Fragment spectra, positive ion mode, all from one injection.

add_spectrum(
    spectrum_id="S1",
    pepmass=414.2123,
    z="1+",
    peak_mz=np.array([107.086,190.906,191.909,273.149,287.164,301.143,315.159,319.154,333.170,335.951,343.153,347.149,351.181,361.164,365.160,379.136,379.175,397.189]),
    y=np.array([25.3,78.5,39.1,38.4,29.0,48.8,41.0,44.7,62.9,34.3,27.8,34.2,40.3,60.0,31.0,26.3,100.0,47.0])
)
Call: Likely formula C20H28O8 ([M+NH4]+, ion C20H32NO8+). (p = 0.97). tR 412 s.
Annotated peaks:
  107.086 = C8H11+
  273.149 = C17H21O3+ (C3H11NO5 lost)
  287.164 = C18H23O3+ (C2H9NO5 lost)
  301.143 = C18H21O4+ (C2H11NO4 lost)
  315.159 = C19H23O4+ (CH9NO4 lost)
  319.154 = C18H23O5+ (C2H9NO3 lost)
  333.170 = C19H25O5+ (CH7NO3 lost)
  347.149 = C19H23O6+ (CH9NO2 lost)
  351.181 = C19H27O6+ (CH5NO2 lost)
  361.164 = C20H25O6+ (2 H2O + NH3 lost)
  365.160 = C19H25O7+ (CH7NO lost)
  379.175 = C20H27O7+ (H2O + NH3 lost)

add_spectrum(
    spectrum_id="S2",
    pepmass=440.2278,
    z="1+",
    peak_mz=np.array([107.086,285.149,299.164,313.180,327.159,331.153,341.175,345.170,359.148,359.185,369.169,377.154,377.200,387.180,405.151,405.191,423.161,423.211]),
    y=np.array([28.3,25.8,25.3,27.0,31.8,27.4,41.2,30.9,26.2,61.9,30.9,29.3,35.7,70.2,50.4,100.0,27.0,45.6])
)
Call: Likely formula C22H30O8 ([M+NH4]+, ion C22H34NO8+). (p = 0.96). tR 413 s.
Annotated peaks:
  107.086 = C8H11+
  299.164 = C19H23O3+ (C3H11NO5 lost)
  313.180 = C20H25O3+ (C2H9NO5 lost)
  327.159 = C20H23O4+ (C2H11NO4 lost)
  341.175 = C21H25O4+ (CH9NO4 lost)
  345.170 = C20H25O5+ (C2H9NO3 lost)
  359.185 = C21H27O5+ (CH7NO3 lost)
  405.191 = C22H29O7+ (H2O + NH3 lost)

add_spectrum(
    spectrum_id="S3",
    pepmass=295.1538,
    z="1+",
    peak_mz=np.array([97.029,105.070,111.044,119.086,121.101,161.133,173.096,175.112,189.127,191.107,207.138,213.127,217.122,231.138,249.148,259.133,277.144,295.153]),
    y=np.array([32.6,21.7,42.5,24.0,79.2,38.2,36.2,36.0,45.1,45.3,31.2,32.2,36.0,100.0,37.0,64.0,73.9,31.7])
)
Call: Likely formula C16H22O5 ([M+H]+, ion C16H23O5+). (p = 0.96). tR 413 s.
Annotated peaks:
  97.029 = C5H5O2+ (C11H18O3 lost)
  105.070 = C8H9+ (C8H14O5 lost)
  111.044 = C6H7O2+ (C10H16O3 lost)
  119.086 = C9H11+ (C7H12O5 lost)
  121.101 = C9H13+ (C7H10O5 lost)
  161.133 = C12H17+ (C4H6O5 lost)
  173.096 = C12H13O+ (C4H10O4 lost)
  175.112 = C12H15O+ (C4H8O4 lost)
  189.127 = C13H17O+ (C3H6O4 lost)
  191.107 = C12H15O2+ (C4H8O3 lost)
  207.138 = C13H19O2+ (C3H4O3 lost)
  213.127 = C15H17O+ (CH6O4 lost)
  217.122 = C14H17O2+ (C2H6O3 lost)
  231.138 = C15H19O2+ (CH2O2 + H2O lost)
  249.148 = C15H21O3+ (CH2O2 lost)
  259.133 = C16H19O3+ (2 H2O lost)
  277.144 = C16H21O4+ (H2O lost)
  295.153 = precursor

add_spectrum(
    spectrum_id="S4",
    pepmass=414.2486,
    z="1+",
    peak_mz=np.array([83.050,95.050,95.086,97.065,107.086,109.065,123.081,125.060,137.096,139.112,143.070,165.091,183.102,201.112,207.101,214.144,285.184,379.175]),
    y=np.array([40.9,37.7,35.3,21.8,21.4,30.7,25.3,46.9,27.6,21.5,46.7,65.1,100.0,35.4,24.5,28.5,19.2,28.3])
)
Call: Likely formula C21H35NO7 ([M+H]+, ion C21H36NO7+). (p = 0.90). tR 417 s.
Annotated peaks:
  83.050 = C5H7O+
  95.050 = C6H7O+
  95.086 = C7H11+
  97.065 = C6H9O+
  107.086 = C8H11+
  109.065 = C7H9O+
  123.081 = C8H11O+
  125.060 = C7H9O2+
  137.096 = C9H13O+
  139.112 = C9H15O+
  143.070 = C7H11O3+
  165.091 = C10H13O2+
  183.102 = C10H15O3+
  201.112 = C10H17O4+
  207.101 = C12H15O3+
  214.144 = C11H20NO3+

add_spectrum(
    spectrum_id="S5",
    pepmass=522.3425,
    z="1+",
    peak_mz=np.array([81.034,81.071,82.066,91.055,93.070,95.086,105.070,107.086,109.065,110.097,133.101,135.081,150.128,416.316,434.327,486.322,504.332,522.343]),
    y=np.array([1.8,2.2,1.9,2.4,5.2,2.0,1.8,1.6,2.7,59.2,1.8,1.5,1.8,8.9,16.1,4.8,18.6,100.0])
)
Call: The ion is C29H48NO7+. (p = 0.99). tR 417 s.
Annotated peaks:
  91.055 = C7H7+
  93.070 = C7H9+
  109.065 = C7H9O+
  110.097 = C7H12N+
  416.316 = C26H42NO3+ (C3H6O4 lost)
  434.327 = C26H44NO4+ (C3H4O3 lost)
  486.322 = C29H44NO5+ (2 H2O lost)
  504.332 = C29H46NO6+ (H2O lost)
  522.343 = precursor

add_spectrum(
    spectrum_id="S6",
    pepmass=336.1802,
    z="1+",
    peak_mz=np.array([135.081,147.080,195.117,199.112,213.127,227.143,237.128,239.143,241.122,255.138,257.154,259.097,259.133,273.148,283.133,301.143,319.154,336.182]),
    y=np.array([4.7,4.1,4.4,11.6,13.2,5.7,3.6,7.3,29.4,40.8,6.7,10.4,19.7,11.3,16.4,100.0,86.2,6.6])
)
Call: Likely formula C18H22O5 ([M+NH4]+, ion C18H26NO5+). (p = 0.99). tR 419 s.
Annotated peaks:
  135.081 = C9H11O+
  147.080 = C10H11O+ (C8H15NO4 lost)
  195.117 = C15H15+ (C3H11NO5 lost)
  199.112 = C14H15O+ (C4H11NO4 lost)
  213.127 = C15H17O+ (C3H9NO4 lost)
  227.143 = C16H19O+ (C2H7NO4 lost)
  239.143 = C17H19O+ (CH7NO4 lost)
  241.122 = C16H17O2+ (C2H9NO3 lost)
  255.138 = C17H19O2+ (CH7NO3 lost)
  257.154 = C17H21O2+ (CH5NO3 lost)
  259.097 = C15H15O4+ (C3H11NO lost)
  259.133 = C16H19O3+ (C2H7NO2 lost)
  273.148 = C17H21O3+ (CH5NO2 lost)
  283.133 = C18H19O3+ (2 H2O + NH3 lost)
  301.143 = C18H21O4+ (H2O + NH3 lost)
  319.154 = C18H23O5+ (NH3 lost)
  336.182 = precursor

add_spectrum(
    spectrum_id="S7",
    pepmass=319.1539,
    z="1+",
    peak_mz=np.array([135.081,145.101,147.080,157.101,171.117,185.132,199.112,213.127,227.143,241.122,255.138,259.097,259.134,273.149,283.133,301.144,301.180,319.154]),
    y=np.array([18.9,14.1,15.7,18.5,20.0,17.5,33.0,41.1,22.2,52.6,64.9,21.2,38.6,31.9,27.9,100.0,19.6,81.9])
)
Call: The ion is C18H23O5+. (p = 1.00) Co-elutes with S6, which gives this ion as a fragment: possibly formed in the source. tR 419 s.
Annotated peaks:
  135.081 = C9H11O+ (C9H12O4 lost)
  145.101 = C11H13+ (C7H10O5 lost)
  147.080 = C10H11O+ (C8H12O4 lost)
  157.101 = C12H13+ (C6H10O5 lost)
  171.117 = C13H15+ (C5H8O5 lost)
  185.132 = C14H17+ (C4H6O5 lost)
  199.112 = C14H15O+ (C4H8O4 lost)
  213.127 = C15H17O+ (C3H6O4 lost)
  227.143 = C16H19O+ (C2H4O4 lost)
  241.122 = C16H17O2+ (C2H6O3 lost)
  255.138 = C17H19O2+ (CH2O2 + H2O lost)
  259.097 = C15H15O4+ (C3H8O lost)
  259.134 = C16H19O3+ (C2H4O2 lost)
  273.149 = C17H21O3+ (CH2O2 lost)
  283.133 = C18H19O3+ (2 H2O lost)
  301.144 = C18H21O4+ (H2O lost)
  319.154 = precursor

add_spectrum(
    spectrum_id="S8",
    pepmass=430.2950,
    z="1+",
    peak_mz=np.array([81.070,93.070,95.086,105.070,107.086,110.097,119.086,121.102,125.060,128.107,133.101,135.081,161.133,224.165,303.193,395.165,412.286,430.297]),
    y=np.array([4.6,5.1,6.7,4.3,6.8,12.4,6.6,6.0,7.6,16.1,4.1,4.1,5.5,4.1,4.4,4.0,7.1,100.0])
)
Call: The ion is C26H40NO4+. (p = 0.98). tR 421 s.
Annotated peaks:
  81.070 = C6H9+
  93.070 = C7H9+
  95.086 = C7H11+
  105.070 = C8H9+
  107.086 = C8H11+
  110.097 = C7H12N+
  119.086 = C9H11+
  121.102 = C9H13+
  125.060 = C7H9O2+
  128.107 = C7H14NO+
  133.101 = C10H13+
  135.081 = C9H11O+
  161.133 = C12H17+
  224.165 = C13H22NO2+
  412.286 = C26H38NO3+ (H2O lost)
  430.297 = precursor

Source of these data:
Source given for the study: environmental samples
Acquired on: Q Exactive
Material: seawater dissolved organic matter
Setting: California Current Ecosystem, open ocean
Extract: solid-phase extraction, PPL cartridge
Study: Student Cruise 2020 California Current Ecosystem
